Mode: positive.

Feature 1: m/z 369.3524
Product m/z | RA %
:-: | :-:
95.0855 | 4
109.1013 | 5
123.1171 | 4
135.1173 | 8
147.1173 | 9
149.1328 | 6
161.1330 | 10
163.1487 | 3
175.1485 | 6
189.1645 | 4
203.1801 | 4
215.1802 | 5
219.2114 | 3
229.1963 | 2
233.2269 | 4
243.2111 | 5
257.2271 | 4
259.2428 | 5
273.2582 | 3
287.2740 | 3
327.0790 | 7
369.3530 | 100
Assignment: Composition C27H45+; not identified further. Eluted at 25.6 min.

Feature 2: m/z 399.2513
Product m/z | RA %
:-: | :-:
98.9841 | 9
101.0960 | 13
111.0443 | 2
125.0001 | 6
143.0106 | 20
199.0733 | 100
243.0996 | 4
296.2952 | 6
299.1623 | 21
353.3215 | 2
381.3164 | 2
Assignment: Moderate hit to Tri(butoxyethyl)phosphate, CCCCOCCOP(=O)(OCCOCCCC)OCCOCCCC; C18H39O7P as [M+H]+. The formula is firmer than the structure. Eluted at 25.8 min.

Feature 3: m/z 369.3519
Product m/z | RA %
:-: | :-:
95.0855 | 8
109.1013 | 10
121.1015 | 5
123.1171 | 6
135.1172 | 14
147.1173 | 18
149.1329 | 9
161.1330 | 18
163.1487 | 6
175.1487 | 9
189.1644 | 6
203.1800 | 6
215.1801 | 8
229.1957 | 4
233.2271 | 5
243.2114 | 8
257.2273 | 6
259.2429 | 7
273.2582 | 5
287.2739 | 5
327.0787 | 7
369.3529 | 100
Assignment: Composition C27H45+; not identified further. Likely class: Steroids and steroid derivatives. Eluted at 25.8 min.

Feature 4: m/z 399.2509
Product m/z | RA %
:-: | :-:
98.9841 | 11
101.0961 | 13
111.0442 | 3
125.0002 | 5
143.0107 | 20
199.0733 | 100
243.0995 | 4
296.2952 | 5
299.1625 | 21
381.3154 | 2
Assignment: Tentative: Tri(butoxyethyl)phosphate (C18H39O7P, [M+H]+), CCCCOCCOP(=O)(OCCOCCCC)OCCOCCCC, or a close isomer. Compound class: Organic acids and derivatives / Organic phosphoric acids and derivatives. Eluted at 26.0 min.

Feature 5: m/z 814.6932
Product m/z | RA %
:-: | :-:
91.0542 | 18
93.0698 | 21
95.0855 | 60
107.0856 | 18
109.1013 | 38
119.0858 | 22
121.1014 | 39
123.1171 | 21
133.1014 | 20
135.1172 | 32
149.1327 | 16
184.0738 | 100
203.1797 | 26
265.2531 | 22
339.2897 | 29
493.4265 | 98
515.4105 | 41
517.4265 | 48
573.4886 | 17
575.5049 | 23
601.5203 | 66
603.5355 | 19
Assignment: Lipid: TG 48:5 (C51H88O6, [M+NH4]+). Eluted at 26.0 min.

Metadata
Organism: Homo sapiens
MS platform: LTQ Velos ETD
Method: LC-MS/MS lipidomics positive mode
Clinical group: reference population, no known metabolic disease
Material: blood plasma
Title: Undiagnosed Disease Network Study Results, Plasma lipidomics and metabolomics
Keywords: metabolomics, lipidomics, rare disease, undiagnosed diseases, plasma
